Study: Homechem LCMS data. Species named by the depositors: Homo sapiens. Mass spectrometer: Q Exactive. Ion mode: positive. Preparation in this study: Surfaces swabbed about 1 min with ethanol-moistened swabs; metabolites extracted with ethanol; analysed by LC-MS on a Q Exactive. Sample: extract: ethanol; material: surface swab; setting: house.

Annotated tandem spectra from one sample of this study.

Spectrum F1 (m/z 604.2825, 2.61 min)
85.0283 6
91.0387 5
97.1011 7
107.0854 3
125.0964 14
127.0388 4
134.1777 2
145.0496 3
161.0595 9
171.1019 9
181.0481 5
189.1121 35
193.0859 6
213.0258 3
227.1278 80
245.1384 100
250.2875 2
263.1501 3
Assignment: Likely formula C24H42O16 ([M+NH4]+, ion C24H46NO16+). (p = 0.99).
Assigned peaks: 245.1384 = C12H21O5+; 227.1278 = C12H19O4+; 193.0859 = C11H13O3+; 189.1121 = C9H17O4+; 171.1019 = C9H15O3+; 161.0595 = C10H9O2+; 97.1011 = C7H13+; 91.0387 = C3H7O3+; 85.0283 = C4H5O2+

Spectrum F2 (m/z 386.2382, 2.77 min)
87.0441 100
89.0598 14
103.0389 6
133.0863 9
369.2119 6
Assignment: Likely formula C16H32O9 ([M+NH4]+, ion C16H36NO9+). (p = 1.00).
Assigned peaks: 369.2119 = C16H33O9+; 133.0863 = C6H13O3+; 103.0389 = C4H7O3+; 89.0598 = C4H9O2+; 87.0441 = C4H7O2+
Structure candidates for C16H32O9 [M+NH4]+, most likely first: CC(=O)OCCOCCOCCOCCOCCOCCOCCO (in silico) (0.07); COC(=O)CCOCCOCCOCCOCCOCCOCCO (0.03); something else (0.90)

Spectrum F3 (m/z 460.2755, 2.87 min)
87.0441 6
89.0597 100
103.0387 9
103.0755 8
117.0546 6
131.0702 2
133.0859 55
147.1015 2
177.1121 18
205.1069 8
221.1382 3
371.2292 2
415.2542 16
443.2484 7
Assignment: Likely formula C19H38O11 ([M+NH4]+, ion C19H42NO11+). Likely class: Carboxylic acids and derivatives. (p = 0.94).
Assigned peaks: 443.2484 = C19H39O11+; 415.2542 = C18H39O10+; 205.1069 = C9H17O5+; 177.1121 = C8H17O4+; 133.0859 = C6H13O3+; 117.0546 = C5H9O3+; 103.0755 = C5H11O2+; 103.0387 = C4H7O3+; 89.0597 = C4H9O2+; 87.0441 = C4H7O2+
Structure candidates for C19H38O11 [M+NH4]+, most likely first: O=COCCOCCOCCOCCOCCOCCOCCOCCOCCO (in silico) (0.18); O=C(O)CCOCCOCCOCCOCCOCCOCCOCCOCCO (0.12); something else (0.70)

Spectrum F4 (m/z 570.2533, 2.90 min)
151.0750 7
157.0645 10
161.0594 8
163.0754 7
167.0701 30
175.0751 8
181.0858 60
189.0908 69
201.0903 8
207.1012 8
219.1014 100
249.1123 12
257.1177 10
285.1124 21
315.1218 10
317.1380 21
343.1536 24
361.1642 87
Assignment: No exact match. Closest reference: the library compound, COc1ccc(C2Oc3c(OC)cc(CCCO)cc3C2COC2OC(CO)C(O)C(O)C2O)cc1OC ([M+NH4]+ 554.2596), shifted by +15.9949 (+O). Formula C27H36O12, [M+NH4]+. The formula is firmer than the structure.
Assigned peaks: 361.1642 = C20H25O6+; 343.1536 = C20H23O5+; 317.1380 = C18H21O5+; 315.1218 = C18H19O5+; 285.1124 = C17H17O4+; 257.1177 = C16H17O3+; 207.1012 = C12H15O3+; 189.0908 = C12H13O2+; 181.0858 = C10H13O3+; 175.0751 = C11H11O2+; 167.0701 = C9H11O3+; 163.0754 = C10H11O2+; 161.0594 = C10H9O2+; 157.0645 = C11H9O+; 151.0750 = C9H11O2+

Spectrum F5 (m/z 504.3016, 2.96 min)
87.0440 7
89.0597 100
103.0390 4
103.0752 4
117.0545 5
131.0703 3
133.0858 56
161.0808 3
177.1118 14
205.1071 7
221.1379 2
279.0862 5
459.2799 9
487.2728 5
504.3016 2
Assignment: Likely formula C21H42O12 ([M+NH4]+, ion C21H46NO12+). Likely class: Carboxylic acids and derivatives. (p = 0.98).
Assigned peaks: 504.3016 = precursor; 487.2728 = C21H43O12+; 459.2799 = C20H43O11+; 205.1071 = C9H17O5+; 177.1118 = C8H17O4+; 133.0858 = C6H13O3+; 117.0545 = C5H9O3+; 103.0752 = C5H11O2+; 89.0597 = C4H9O2+; 87.0440 = C4H7O2+
Structure candidates for C21H42O12 [M+NH4]+, most likely first: O=C(O)CCOCCOCCOCCOCCOCCOCCOCCOCCOCCO (0.15); COC(=O)COCCOCCOCCOCCOCCOCCOCCOCCOCCO (0.07); something else (0.78)

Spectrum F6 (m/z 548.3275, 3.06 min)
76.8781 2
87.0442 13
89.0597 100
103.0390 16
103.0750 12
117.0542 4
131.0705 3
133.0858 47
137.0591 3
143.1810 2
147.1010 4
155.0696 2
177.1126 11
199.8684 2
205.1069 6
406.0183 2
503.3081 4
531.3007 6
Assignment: Likely formula C23H46O13 ([M+NH4]+, ion C23H50NO13+). (p = 0.96).
Assigned peaks: 531.3007 = C23H47O13+; 503.3081 = C22H47O12+; 205.1069 = C9H17O5+; 177.1126 = C8H17O4+; 133.0858 = C6H13O3+; 117.0542 = C5H9O3+; 103.0750 = C5H11O2+; 103.0390 = C4H7O3+; 89.0597 = C4H9O2+; 87.0442 = C4H7O2+
Structure candidates for C23H46O13 [M+NH4]+, most likely first: O=C(O)CCOCCOCCOCCOCCOCCOCCOCCOCCOCCOCCO (0.20); COC(=O)COCCOCCOCCOCCOCCOCCOCCOCCOCCOCCO (0.12); O=COCCOCCOCCOCCOCCOCCOCCOCCOCCOCCOCCO (in silico) (0.11); something else (0.57)

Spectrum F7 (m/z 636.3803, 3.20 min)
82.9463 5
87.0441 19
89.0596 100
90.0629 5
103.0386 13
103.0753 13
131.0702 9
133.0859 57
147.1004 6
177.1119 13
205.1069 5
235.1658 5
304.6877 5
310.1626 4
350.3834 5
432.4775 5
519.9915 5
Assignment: Likely formula C27H54O15 ([M+NH4]+, ion C27H58NO15+). Likely class: Carboxylic acids and derivatives. (p = 0.94).
Assigned peaks: 205.1069 = C9H17O5+; 177.1119 = C8H17O4+; 133.0859 = C6H13O3+; 131.0702 = C6H11O3+; 103.0753 = C5H11O2+; 103.0386 = C4H7O3+; 89.0596 = C4H9O2+; 87.0441 = C4H7O2+
Structure candidates for C27H54O15 [M+NH4]+, most likely first: O=C(O)CCOCCOCCOCCOCCOCCOCCOCCOCCOCCOCCOCCOCCO (0.18); COC(=O)COCCOCCOCCOCCOCCOCCOCCOCCOCCOCCOCCOCCO (0.13); O=COCCOCCOCCOCCOCCOCCOCCOCCOCCOCCOCCOCCOCCO (in silico) (0.05); something else (0.64)

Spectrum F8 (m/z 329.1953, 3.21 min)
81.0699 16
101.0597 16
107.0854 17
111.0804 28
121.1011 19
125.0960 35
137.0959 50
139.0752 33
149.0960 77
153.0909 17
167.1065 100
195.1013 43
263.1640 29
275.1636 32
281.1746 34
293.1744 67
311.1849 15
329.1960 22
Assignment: Composition C17H29O6+; not identified further. (p = 0.95).
Assigned peaks: 329.1960 = precursor; 311.1849 = C17H27O5+; 293.1744 = C17H25O4+; 281.1746 = C16H25O4+; 275.1636 = C17H23O3+; 263.1640 = C16H23O3+; 195.1013 = C11H15O3+; 167.1065 = C10H15O2+; 153.0909 = C9H13O2+; 149.0960 = C10H13O+; 139.0752 = C8H11O2+; 137.0959 = C9H13O+; 121.1011 = C9H13+; 111.0804 = C7H11O+; 107.0854 = C8H11+; 101.0597 = C5H9O2+; 81.0699 = C6H9+

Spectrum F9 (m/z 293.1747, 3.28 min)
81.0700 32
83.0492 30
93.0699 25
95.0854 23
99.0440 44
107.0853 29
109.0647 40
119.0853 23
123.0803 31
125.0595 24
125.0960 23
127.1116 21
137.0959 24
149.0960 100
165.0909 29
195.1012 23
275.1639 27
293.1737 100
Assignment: Composition C17H25O4+; not identified further. (p = 0.98) Co-elutes with F8, which gives this ion as a fragment: possibly formed in the source.
Assigned peaks: 293.1737 = precursor; 275.1639 = C17H23O3+; 195.1012 = C11H15O3+; 165.0909 = C10H13O2+; 149.0960 = C10H13O+; 137.0959 = C9H13O+; 127.1116 = C8H15O+; 125.0595 = C7H9O2+; 123.0803 = C8H11O+; 119.0853 = C9H11+; 109.0647 = C7H9O+; 107.0853 = C8H11+; 99.0440 = C5H7O2+; 95.0854 = C7H11+; 93.0699 = C7H9+; 83.0492 = C5H7O+; 81.0700 = C6H9+

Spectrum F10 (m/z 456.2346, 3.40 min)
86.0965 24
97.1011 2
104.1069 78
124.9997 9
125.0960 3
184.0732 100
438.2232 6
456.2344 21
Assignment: Likely formula C19H38NO9P ([M+H]+, ion C19H39NO9P+). Likely class: Glycerophospholipids. (p = 0.91).
Assigned peaks: 456.2344 = precursor; 438.2232 = C19H37NO8P+; 184.0732 = C5H15NO4P+; 124.9997 = C2H6O4P+; 104.1069 = C5H14NO+; 86.0965 = C5H12N+
Structure candidates for C19H38NO9P [M+H]+, most likely first: CCOC(=O)CCCCCCCC(=O)OCC(O)COP(=O)([O-])OCC[N+](C)(C)C (in silico) (0.13); something else (0.87)

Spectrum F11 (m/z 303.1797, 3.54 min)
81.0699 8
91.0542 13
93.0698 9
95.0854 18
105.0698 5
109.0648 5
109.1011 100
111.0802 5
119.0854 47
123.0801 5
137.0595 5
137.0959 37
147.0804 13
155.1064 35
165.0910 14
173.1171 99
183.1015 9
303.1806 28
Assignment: Likely formula C15H26O6 ([M+H]+, ion C15H27O6+). (p = 0.94).
Assigned peaks: 303.1806 = precursor; 183.1015 = C10H15O3+; 173.1171 = C9H17O3+; 165.0910 = C10H13O2+; 155.1064 = C9H15O2+; 147.0804 = C10H11O+; 137.0959 = C9H13O+; 137.0595 = C8H9O2+; 123.0801 = C8H11O+; 119.0854 = C9H11+; 111.0802 = C7H11O+; 109.1011 = C8H13+; 109.0648 = C7H9O+; 105.0698 = C8H9+; 95.0854 = C7H11+; 93.0698 = C7H9+; 91.0542 = C7H7+; 81.0699 = C6H9+

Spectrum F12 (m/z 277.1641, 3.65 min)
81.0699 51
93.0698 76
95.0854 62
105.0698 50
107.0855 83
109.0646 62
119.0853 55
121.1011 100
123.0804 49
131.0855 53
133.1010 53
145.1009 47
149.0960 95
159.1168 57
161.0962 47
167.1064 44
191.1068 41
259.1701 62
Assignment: Composition C13H25O6+; not identified further. Another ion of the same compound would help confirm this. (p = 0.93).
Assigned peaks: 191.1068 = C12H15O2+; 167.1064 = C10H15O2+; 161.0962 = C11H13O+; 159.1168 = C12H15+; 149.0960 = C10H13O+; 145.1009 = C11H13+; 133.1010 = C10H13+; 131.0855 = C10H11+; 123.0804 = C8H11O+; 121.1011 = C9H13+; 119.0853 = C9H11+; 109.0646 = C7H9O+; 107.0855 = C8H11+; 105.0698 = C8H9+; 95.0854 = C7H11+; 93.0698 = C7H9+; 81.0699 = C6H9+

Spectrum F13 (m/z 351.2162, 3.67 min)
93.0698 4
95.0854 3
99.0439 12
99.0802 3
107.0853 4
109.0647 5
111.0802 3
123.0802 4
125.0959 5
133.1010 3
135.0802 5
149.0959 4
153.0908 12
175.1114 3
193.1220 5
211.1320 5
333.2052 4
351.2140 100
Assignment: Not annotated.

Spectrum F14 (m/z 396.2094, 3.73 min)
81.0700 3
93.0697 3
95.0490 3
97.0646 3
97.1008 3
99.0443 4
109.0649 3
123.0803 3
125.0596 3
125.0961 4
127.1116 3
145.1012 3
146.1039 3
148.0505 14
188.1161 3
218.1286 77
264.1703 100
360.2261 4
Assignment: Not annotated.

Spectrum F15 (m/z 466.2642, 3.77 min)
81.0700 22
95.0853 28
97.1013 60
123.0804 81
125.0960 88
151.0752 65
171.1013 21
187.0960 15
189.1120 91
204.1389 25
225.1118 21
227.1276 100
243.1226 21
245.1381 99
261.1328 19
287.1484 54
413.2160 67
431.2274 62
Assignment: Composition C21H40NO10+; not identified further. (p = 1.00).
Assigned peaks: 431.2274 = C21H35O9+; 413.2160 = C21H33O8+; 287.1484 = C14H23O6+; 261.1328 = C12H21O6+; 245.1381 = C12H21O5+; 243.1226 = C12H19O5+; 227.1276 = C12H19O4+; 225.1118 = C12H17O4+; 204.1389 = C13H18NO+; 189.1120 = C9H17O4+; 187.0960 = C9H15O4+; 171.1013 = C9H15O3+; 151.0752 = C9H11O2+; 123.0804 = C8H11O+; 97.1013 = C7H13+; 95.0853 = C7H11+; 81.0700 = C6H9+

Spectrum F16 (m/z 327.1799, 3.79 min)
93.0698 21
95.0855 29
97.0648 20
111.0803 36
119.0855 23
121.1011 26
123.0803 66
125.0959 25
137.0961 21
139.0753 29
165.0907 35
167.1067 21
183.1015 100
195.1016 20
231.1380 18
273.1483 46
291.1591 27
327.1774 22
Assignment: Composition C17H27O6+; not identified further. (p = 0.94).
Assigned peaks: 327.1774 = precursor; 291.1591 = C17H23O4+; 273.1483 = C17H21O3+; 231.1380 = C15H19O2+; 195.1016 = C11H15O3+; 183.1015 = C10H15O3+; 167.1067 = C10H15O2+; 165.0907 = C10H13O2+; 139.0753 = C8H11O2+; 137.0961 = C9H13O+; 123.0803 = C8H11O+; 121.1011 = C9H13+; 119.0855 = C9H11+; 111.0803 = C7H11O+; 97.0648 = C6H9O+; 95.0855 = C7H11+; 93.0698 = C7H9+

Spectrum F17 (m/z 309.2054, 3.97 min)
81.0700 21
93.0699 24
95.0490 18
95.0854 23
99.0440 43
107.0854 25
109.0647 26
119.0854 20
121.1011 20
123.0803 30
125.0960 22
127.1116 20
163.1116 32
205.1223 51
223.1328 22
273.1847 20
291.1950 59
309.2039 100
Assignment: No annotation.

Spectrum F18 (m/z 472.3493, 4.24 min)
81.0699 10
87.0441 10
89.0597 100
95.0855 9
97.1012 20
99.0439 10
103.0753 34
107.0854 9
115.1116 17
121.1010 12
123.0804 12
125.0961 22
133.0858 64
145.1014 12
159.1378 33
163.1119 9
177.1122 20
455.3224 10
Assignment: Likely formula C22H46O9 ([M+NH4]+, ion C22H50NO9+). Likely class: Organooxygen compounds. (p = 0.97).
Assigned peaks: 455.3224 = C22H47O9+; 177.1122 = C8H17O4+; 163.1119 = C11H15O+; 159.1378 = C9H19O2+; 145.1014 = C11H13+; 133.0858 = C6H13O3+; 123.0804 = C8H11O+; 121.1010 = C9H13+; 115.1116 = C7H15O+; 107.0854 = C8H11+; 103.0753 = C5H11O2+; 99.0439 = C5H7O2+; 97.1012 = C7H13+; 95.0855 = C7H11+; 89.0597 = C4H9O2+; 87.0441 = C4H7O2+; 81.0699 = C6H9+

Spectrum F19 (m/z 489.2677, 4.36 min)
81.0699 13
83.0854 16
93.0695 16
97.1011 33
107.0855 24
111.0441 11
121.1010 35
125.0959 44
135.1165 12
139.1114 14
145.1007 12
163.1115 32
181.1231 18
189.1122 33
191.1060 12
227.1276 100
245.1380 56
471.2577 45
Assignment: Composition C24H41O10+; not identified further. (p = 0.98).
Assigned peaks: 471.2577 = C24H39O9+; 245.1380 = C12H21O5+; 227.1276 = C12H19O4+; 191.1060 = C12H15O2+; 189.1122 = C9H17O4+; 181.1231 = C11H17O2+; 163.1115 = C11H15O+; 145.1007 = C11H13+; 139.1114 = C9H15O+; 135.1165 = C10H15+; 121.1010 = C9H13+; 111.0441 = C6H7O2+; 107.0855 = C8H11+; 97.1011 = C7H13+; 93.0695 = C7H9+; 83.0854 = C6H11+; 81.0699 = C6H9+

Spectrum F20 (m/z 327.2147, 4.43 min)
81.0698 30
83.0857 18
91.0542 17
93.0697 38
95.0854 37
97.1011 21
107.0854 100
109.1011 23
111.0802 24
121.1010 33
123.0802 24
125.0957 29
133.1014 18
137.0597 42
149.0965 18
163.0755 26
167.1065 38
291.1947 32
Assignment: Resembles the [M+H-H2O]+ spectrum of FA 18:3;O2 (m/z 293.2111); the precursor differs by +H2O2. That gives C18H31O5+. The formula is firmer than the structure.
Assigned peaks: 167.1065 = C10H15O2+; 149.0965 = C10H13O+; 133.1014 = C10H13+; 123.0802 = C8H11O+; 121.1010 = C9H13+; 111.0802 = C7H11O+; 109.1011 = C8H13+; 107.0854 = C8H11+; 97.1011 = C7H13+; 95.0854 = C7H11+; 93.0697 = C7H9+; 91.0542 = C7H7+; 83.0857 = C6H11+; 81.0698 = C6H9+

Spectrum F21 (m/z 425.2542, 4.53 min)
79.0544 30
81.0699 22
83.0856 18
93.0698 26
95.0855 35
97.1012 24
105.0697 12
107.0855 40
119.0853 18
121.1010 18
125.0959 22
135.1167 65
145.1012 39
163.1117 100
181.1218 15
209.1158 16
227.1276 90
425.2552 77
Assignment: Likely formula C23H36O7 ([M+H]+, ion C23H37O7+). (p = 0.77).
Assigned peaks: 425.2552 = precursor; 227.1276 = C12H19O4+; 181.1218 = C11H17O2+; 163.1117 = C11H15O+; 145.1012 = C11H13+; 135.1167 = C10H15+; 121.1010 = C9H13+; 119.0853 = C9H11+; 107.0855 = C8H11+; 105.0697 = C8H9+; 97.1012 = C7H13+; 95.0855 = C7H11+; 93.0698 = C7H9+; 83.0856 = C6H11+; 81.0699 = C6H9+; 79.0544 = C6H7+

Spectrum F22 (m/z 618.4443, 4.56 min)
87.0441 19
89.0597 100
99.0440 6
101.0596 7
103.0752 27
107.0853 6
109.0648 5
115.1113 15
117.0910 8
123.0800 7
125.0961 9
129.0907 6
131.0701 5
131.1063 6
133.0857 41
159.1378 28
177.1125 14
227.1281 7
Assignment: Likely formula C29H60O12 ([M+NH4]+, ion C29H64NO12+). Likely class: Organooxygen compounds. (p = 0.93).
Assigned peaks: 227.1281 = C12H19O4+; 177.1125 = C8H17O4+; 159.1378 = C9H19O2+; 133.0857 = C6H13O3+; 131.1063 = C7H15O2+; 131.0701 = C6H11O3+; 129.0907 = C7H13O2+; 123.0800 = C8H11O+; 117.0910 = C6H13O2+; 115.1113 = C7H15O+; 109.0648 = C7H9O+; 107.0853 = C8H11+; 103.0752 = C5H11O2+; 101.0596 = C5H9O2+; 99.0440 = C5H7O2+; 89.0597 = C4H9O2+; 87.0441 = C4H7O2+

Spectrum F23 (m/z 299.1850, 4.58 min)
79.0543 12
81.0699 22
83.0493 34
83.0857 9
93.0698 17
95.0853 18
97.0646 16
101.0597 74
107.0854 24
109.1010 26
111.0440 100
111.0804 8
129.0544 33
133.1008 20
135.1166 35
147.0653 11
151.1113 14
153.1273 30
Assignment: Composition C16H27O5+; not identified further. (p = 1.00).
Assigned peaks: 153.1273 = C10H17O+; 151.1113 = C10H15O+; 147.0653 = C6H11O4+; 135.1166 = C10H15+; 133.1008 = C10H13+; 129.0544 = C6H9O3+; 111.0804 = C7H11O+; 111.0440 = C6H7O2+; 109.1010 = C8H13+; 107.0854 = C8H11+; 101.0597 = C5H9O2+; 97.0646 = C6H9O+; 95.0853 = C7H11+; 93.0698 = C7H9+; 83.0857 = C6H11+; 83.0493 = C5H7O+; 81.0699 = C6H9+; 79.0543 = C6H7+

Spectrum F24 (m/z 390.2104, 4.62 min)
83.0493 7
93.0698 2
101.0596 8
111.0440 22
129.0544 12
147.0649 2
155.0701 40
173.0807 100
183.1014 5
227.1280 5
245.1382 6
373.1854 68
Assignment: Likely formula C18H28O8 ([M+NH4]+, ion C18H32NO8+). (p = 1.00).
Assigned peaks: 373.1854 = C18H29O8+; 245.1382 = C12H21O5+; 227.1280 = C12H19O4+; 183.1014 = C10H15O3+; 173.0807 = C8H13O4+; 155.0701 = C8H11O3+; 129.0544 = C6H9O3+; 111.0440 = C6H7O2+; 101.0596 = C5H9O2+; 83.0493 = C5H7O+
Structure candidates for C18H28O8 [M+NH4]+, most likely first: O=C1CCCCC(=O)OCCOC(=O)CCCCC(=O)OCCCCO1 (in silico) (0.11); something else (0.89)

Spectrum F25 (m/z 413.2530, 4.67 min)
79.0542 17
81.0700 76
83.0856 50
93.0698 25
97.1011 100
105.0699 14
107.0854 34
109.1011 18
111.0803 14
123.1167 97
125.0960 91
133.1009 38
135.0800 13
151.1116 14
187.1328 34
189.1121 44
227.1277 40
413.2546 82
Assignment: Ion formula probably C22H37O7+. (p = 0.64).
Assigned peaks: 413.2546 = precursor; 227.1277 = C12H19O4+; 189.1121 = C9H17O4+; 187.1328 = C10H19O3+; 151.1116 = C10H15O+; 133.1009 = C10H13+; 123.1167 = C9H15+; 111.0803 = C7H11O+; 109.1011 = C8H13+; 107.0854 = C8H11+; 105.0699 = C8H9+; 97.1011 = C7H13+; 93.0698 = C7H9+; 83.0856 = C6H11+; 81.0700 = C6H9+; 79.0542 = C6H7+

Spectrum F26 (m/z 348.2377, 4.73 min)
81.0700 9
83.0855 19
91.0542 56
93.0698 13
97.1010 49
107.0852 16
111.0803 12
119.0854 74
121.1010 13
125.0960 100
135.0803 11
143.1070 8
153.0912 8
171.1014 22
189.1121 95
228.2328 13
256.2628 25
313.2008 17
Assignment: Composition C17H34NO6+; not identified further. Likely class: Fatty Acyls. (p = 1.00).
Assigned peaks: 313.2008 = C17H29O5+; 228.2328 = C14H30NO+; 189.1121 = C9H17O4+; 171.1014 = C9H15O3+; 153.0912 = C9H13O2+; 143.1070 = C8H15O2+; 121.1010 = C9H13+; 119.0854 = C9H11+; 111.0803 = C7H11O+; 107.0852 = C8H11+; 97.1010 = C7H13+; 93.0698 = C7H9+; 91.0542 = C7H7+; 83.0855 = C6H11+; 81.0700 = C6H9+

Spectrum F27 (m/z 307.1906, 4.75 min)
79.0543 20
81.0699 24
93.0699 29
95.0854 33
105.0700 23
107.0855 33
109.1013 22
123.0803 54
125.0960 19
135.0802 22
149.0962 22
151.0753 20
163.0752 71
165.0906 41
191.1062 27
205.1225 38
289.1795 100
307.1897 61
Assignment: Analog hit: FA 18:2;O3 | [M+H-2H2O]+ | delta +13.9793 | +O -H2. That gives C18H27O4+. Treat the relationship as a lead only.
Assigned peaks: 307.1897 = precursor; 289.1795 = C18H25O3+; 165.0906 = C10H13O2+; 163.0752 = C10H11O2+; 151.0753 = C9H11O2+; 149.0962 = C10H13O+; 123.0803 = C8H11O+; 109.1013 = C8H13+; 107.0855 = C8H11+; 105.0700 = C8H9+; 95.0854 = C7H11+; 93.0699 = C7H9+; 81.0699 = C6H9+; 79.0543 = C6H7+

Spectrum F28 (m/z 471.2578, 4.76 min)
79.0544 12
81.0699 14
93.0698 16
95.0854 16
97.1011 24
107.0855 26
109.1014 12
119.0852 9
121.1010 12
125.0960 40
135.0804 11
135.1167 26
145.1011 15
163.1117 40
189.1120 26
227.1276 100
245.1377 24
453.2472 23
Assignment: Ion formula probably C24H39O9+. (p = 0.89).
Assigned peaks: 453.2472 = C24H37O8+; 245.1377 = C12H21O5+; 227.1276 = C12H19O4+; 189.1120 = C9H17O4+; 163.1117 = C11H15O+; 145.1011 = C11H13+; 135.1167 = C10H15+; 121.1010 = C9H13+; 119.0852 = C9H11+; 109.1014 = C8H13+; 107.0855 = C8H11+; 97.1011 = C7H13+; 95.0854 = C7H11+; 93.0698 = C7H9+; 81.0699 = C6H9+; 79.0544 = C6H7+

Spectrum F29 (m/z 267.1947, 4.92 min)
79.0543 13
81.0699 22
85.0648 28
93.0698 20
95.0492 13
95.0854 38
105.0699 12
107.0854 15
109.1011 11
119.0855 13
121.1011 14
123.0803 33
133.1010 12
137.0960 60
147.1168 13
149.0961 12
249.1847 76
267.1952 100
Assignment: Likely formula C16H26O3 ([M+H]+, ion C16H27O3+). (p = 0.82).
Assigned peaks: 267.1952 = precursor; 249.1847 = C16H25O2+; 149.0961 = C10H13O+; 147.1168 = C11H15+; 137.0960 = C9H13O+; 133.1010 = C10H13+; 123.0803 = C8H11O+; 121.1011 = C9H13+; 119.0855 = C9H11+; 109.1011 = C8H13+; 107.0854 = C8H11+; 105.0699 = C8H9+; 95.0854 = C7H11+; 95.0492 = C6H7O+; 93.0698 = C7H9+; 85.0648 = C5H9O+; 81.0699 = C6H9+; 79.0543 = C6H7+
Structure candidates for C16H26O3 [M+H]+, most likely first: 9-(5-propylfuran-2-yl)nonanoic acid, CCCc1ccc(CCCCCCCCC(=O)O)o1 (0.22); 5-Butyl-2-furanoctanoic acid, CCCCc1ccc(CCCCCCCC(=O)O)o1 (0.13); something else (0.65)
